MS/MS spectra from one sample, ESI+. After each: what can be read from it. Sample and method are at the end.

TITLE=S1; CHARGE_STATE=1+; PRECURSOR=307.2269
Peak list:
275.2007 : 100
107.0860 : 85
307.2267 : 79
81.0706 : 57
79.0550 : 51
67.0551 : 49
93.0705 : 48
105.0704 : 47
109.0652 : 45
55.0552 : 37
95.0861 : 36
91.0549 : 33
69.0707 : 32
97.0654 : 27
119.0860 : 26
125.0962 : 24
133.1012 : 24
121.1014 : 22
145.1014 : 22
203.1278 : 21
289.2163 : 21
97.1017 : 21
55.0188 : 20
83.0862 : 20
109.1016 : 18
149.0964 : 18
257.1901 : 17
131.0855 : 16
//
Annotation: Ion formula C19H31O3+; adduct and structure open. (p = 1.00). Collision energy 27.5.
Peak assignments: 55.0188: C3H3O+; 55.0552: C4H7+; 67.0551: C5H7+; 69.0707: C5H9+; 79.0550: C6H7+; 81.0706: C6H9+; 83.0862: C6H11+; 91.0549: C7H7+; 93.0705: C7H9+; 95.0861: C7H11+; 97.0654: C6H9O+; 97.1017: C7H13+; 105.0704: C8H9+; 107.0860: C8H11+; 109.0652: C7H9O+; 109.1016: C8H13+; 119.0860: C9H11+; 121.1014: C9H13+; 125.0962: C8H13O+; 131.0855: C10H11+; 133.1012: C10H13+; 145.1014: C11H13+; 149.0964: C10H13O+; 257.1901: C18H25O+ loss of CH6O2; 275.2007: C18H27O2+ loss of CH4O; 289.2163: C19H29O2+ loss of H2O; 307.2267: C19H31O3+ (precursor)

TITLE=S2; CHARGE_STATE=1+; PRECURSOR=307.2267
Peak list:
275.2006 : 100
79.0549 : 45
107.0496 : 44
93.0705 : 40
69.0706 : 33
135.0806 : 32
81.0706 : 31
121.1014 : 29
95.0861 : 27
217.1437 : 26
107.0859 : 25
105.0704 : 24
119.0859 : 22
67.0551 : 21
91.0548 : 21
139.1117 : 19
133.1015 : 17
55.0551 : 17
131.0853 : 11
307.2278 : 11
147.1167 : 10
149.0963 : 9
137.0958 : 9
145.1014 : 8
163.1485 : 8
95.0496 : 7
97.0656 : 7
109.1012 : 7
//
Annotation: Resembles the [M+H-2H2O]+ spectrum of FA 18:2;O3 (m/z 293.2111); the precursor differs by +CH2. Ion formula C19H31O3+. Most simply one more CH2 (methylated form or homolog), position undetermined. The formula is firmer than the structure. Collision energy 27.5.
Peak assignments: 55.0551: C4H7+; 67.0551: C5H7+; 69.0706: C5H9+; 79.0549: C6H7+; 81.0706: C6H9+; 91.0548: C7H7+; 93.0705: C7H9+; 95.0496: C6H7O+; 95.0861: C7H11+; 97.0656: C6H9O+; 105.0704: C8H9+; 107.0496: C7H7O+; 107.0859: C8H11+; 109.1012: C8H13+; 119.0859: C9H11+; 121.1014: C9H13+; 131.0853: C10H11+; 133.1015: C10H13+; 135.0806: C9H11O+; 137.0958: C9H13O+; 139.1117: C9H15O+; 145.1014: C11H13+; 147.1167: C11H15+; 149.0963: C10H13O+; 163.1485: C12H19+; 275.2006: C18H27O2+ loss of CH4O; 307.2278: C19H31O3+ (precursor)

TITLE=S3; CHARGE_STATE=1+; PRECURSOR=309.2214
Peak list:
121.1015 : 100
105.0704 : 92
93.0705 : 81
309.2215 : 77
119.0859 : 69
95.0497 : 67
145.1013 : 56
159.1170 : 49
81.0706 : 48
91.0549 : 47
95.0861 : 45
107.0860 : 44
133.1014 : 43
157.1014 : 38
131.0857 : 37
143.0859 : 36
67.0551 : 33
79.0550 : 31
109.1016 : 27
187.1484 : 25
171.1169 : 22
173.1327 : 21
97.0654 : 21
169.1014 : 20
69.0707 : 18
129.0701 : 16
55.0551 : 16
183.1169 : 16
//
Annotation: Ion formula C22H29O+; adduct and structure open. (p = 0.97). Collision energy 27.5.
Structure candidates, most likely first: 19% CC(C=CC=C(C)C=CC1C(C)=CC(O)CC1(C)C)=CC=CC=O as [M+H-H2O]+; 11% CC(C=CC=C(C)C=CC=CC1=C(C)C=CCC1(C)C)=CC=O as [M+H]+; 4% 2,6,11,15-tetramethyloctadeca-2,4,6,8,10,12,14,16-octaenal, CC=CC(C)=CC=CC(C)=CC=CC=C(C)C=CC=C(C)C=O as [M+H]+; 66% none of these
Peak assignments: 55.0551: C4H7+; 67.0551: C5H7+; 69.0707: C5H9+; 79.0550: C6H7+; 81.0706: C6H9+; 91.0549: C7H7+; 93.0705: C7H9+; 95.0497: C6H7O+; 95.0861: C7H11+; 97.0654: C6H9O+; 105.0704: C8H9+; 107.0860: C8H11+; 109.1016: C8H13+; 119.0859: C9H11+; 121.1015: C9H13+; 129.0701: C10H9+; 131.0857: C10H11+; 133.1014: C10H13+; 143.0859: C11H11+; 145.1013: C11H13+; 157.1014: C12H13+; 159.1170: C12H15+; 169.1014: C13H13+; 171.1169: C13H15+; 173.1327: C13H17+; 183.1169: C14H15+; 187.1484: C14H19+; 309.2215: C22H29O+ (precursor)

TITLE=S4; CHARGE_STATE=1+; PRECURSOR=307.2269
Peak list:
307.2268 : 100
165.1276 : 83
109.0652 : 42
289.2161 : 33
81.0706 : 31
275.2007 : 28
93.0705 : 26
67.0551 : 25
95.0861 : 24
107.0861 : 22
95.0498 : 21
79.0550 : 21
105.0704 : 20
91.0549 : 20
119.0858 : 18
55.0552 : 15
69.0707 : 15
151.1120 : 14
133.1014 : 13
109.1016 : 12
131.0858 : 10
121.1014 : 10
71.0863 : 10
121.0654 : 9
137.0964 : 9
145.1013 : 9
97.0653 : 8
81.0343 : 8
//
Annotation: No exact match. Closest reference: FA 18:3;O2 ([M+H-H2O]+ 293.2111), shifted by +14.0157 (+CH2). That gives C19H31O3+. The formula is firmer than the structure. Collision energy 27.5.
Peak assignments: 55.0552: C4H7+; 67.0551: C5H7+; 69.0707: C5H9+; 71.0863: C5H11+; 79.0550: C6H7+; 81.0343: C5H5O+; 81.0706: C6H9+; 91.0549: C7H7+; 93.0705: C7H9+; 95.0498: C6H7O+; 95.0861: C7H11+; 97.0653: C6H9O+; 105.0704: C8H9+; 107.0861: C8H11+; 109.0652: C7H9O+; 109.1016: C8H13+; 119.0858: C9H11+; 121.0654: C8H9O+; 121.1014: C9H13+; 131.0858: C10H11+; 133.1014: C10H13+; 137.0964: C9H13O+; 145.1013: C11H13+; 151.1120: C10H15O+; 165.1276: C11H17O+; 275.2007: C18H27O2+ loss of CH4O; 289.2161: C19H29O2+ loss of H2O; 307.2268: C19H31O3+ (precursor)

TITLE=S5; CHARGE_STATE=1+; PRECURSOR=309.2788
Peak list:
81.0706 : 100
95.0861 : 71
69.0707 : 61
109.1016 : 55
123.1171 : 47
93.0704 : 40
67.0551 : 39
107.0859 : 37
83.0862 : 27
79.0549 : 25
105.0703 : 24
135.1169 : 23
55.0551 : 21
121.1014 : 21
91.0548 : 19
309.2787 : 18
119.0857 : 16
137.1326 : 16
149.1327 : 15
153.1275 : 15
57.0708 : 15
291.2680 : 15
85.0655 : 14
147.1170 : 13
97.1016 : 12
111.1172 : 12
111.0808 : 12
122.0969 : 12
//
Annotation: Ion formula C20H37O2+; adduct and structure open. Likely class: Fatty Acyls. (p = 1.00). Collision energy 27.5.
Peak assignments: 55.0551: C4H7+; 57.0708: C4H9+; 67.0551: C5H7+; 69.0707: C5H9+; 79.0549: C6H7+; 81.0706: C6H9+; 83.0862: C6H11+; 85.0655: C5H9O+; 91.0548: C7H7+; 93.0704: C7H9+; 95.0861: C7H11+; 97.1016: C7H13+; 105.0703: C8H9+; 107.0859: C8H11+; 109.1016: C8H13+; 111.0808: C7H11O+; 111.1172: C8H15+; 119.0857: C9H11+; 121.1014: C9H13+; 123.1171: C9H15+; 135.1169: C10H15+; 137.1326: C10H17+; 147.1170: C11H15+; 149.1327: C11H17+; 153.1275: C10H17O+; 291.2680: C20H35O+ loss of H2O; 309.2787: C20H37O2+ (precursor)

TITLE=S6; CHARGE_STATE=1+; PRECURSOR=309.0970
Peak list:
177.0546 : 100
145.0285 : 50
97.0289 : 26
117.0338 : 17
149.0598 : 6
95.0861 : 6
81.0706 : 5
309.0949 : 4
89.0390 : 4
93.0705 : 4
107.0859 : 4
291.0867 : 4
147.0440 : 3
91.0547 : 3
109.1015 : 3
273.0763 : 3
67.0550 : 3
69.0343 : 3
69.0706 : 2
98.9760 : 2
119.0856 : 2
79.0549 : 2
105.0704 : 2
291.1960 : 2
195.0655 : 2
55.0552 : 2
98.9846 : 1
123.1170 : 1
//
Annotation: Ion formula C15H17O7+; adduct and structure open. Likely class: Cinnamic acids and derivatives. (p = 0.99). Collision energy 27.5.
Peak assignments: 81.0706: C6H9+; 89.0390: C7H5+; 93.0705: C7H9+; 95.0861: C7H11+; 97.0289: C5H5O2+; 117.0338: C8H5O+; 145.0285: C9H5O2+; 149.0598: C9H9O2+; 177.0546: C10H9O3+; 309.0949: C15H17O7+ (precursor)

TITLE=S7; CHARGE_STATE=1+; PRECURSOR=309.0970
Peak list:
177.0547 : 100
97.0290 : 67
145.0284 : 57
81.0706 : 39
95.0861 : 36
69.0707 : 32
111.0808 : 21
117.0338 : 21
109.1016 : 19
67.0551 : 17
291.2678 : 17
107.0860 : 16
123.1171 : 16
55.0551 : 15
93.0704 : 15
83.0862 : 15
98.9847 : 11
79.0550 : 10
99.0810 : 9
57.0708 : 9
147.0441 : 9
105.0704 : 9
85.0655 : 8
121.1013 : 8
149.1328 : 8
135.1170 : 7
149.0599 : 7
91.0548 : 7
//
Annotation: Best ion formula, uncertain: C15H17O7+. (p = 0.88). Collision energy 27.5.
Peak assignments: 55.0551: C4H7+; 57.0708: C4H9+; 67.0551: C5H7+; 69.0707: C5H9+; 79.0550: C6H7+; 81.0706: C6H9+; 83.0862: C6H11+; 85.0655: C5H9O+; 91.0548: C7H7+; 93.0704: C7H9+; 95.0861: C7H11+; 97.0290: C5H5O2+; 99.0810: C6H11O+; 105.0704: C8H9+; 107.0860: C8H11+; 109.1016: C8H13+; 111.0808: C7H11O+; 117.0338: C8H5O+; 121.1013: C9H13+; 145.0284: C9H5O2+; 147.0441: C9H7O2+; 149.0599: C9H9O2+; 177.0547: C10H9O3+

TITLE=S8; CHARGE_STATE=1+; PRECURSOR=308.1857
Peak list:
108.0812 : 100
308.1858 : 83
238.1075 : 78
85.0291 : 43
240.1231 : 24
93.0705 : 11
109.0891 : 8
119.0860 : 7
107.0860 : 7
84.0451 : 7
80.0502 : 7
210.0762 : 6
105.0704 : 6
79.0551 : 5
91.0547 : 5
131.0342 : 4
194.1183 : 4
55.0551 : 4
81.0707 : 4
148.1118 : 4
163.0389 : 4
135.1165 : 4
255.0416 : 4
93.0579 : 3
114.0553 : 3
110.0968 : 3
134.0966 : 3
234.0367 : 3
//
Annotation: Ion formula C17H26NO4+; adduct and structure open. Likely class: Carboxylic acids and derivatives. (p = 0.99). Collision energy 27.5.
Peak assignments: 55.0551: C4H7+; 79.0551: C6H7+; 80.0502: C5H6N+; 81.0707: C6H9+; 84.0451: C4H6NO+; 85.0291: C4H5O2+; 91.0547: C7H7+; 93.0705: C7H9+; 105.0704: C8H9+; 107.0860: C8H11+; 108.0812: C7H10N+; 119.0860: C9H11+; 131.0342: C5H7O4+; 148.1118: C10H14N+; 163.0389: C9H7O3+; 194.1183: C11H16NO2+; 210.0762: C10H12NO4+ loss of C7H14; 238.1075: C12H16NO4+ loss of C5H10; 240.1231: C12H18NO4+ loss of C5H8; 308.1858: C17H26NO4+ (precursor)

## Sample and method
Organism listed for the study: Coffea arabica
Acquired on: Q Exactive
Dataset: Reference metabolome of Coffea arabica, several tissues, redundant spectra removed
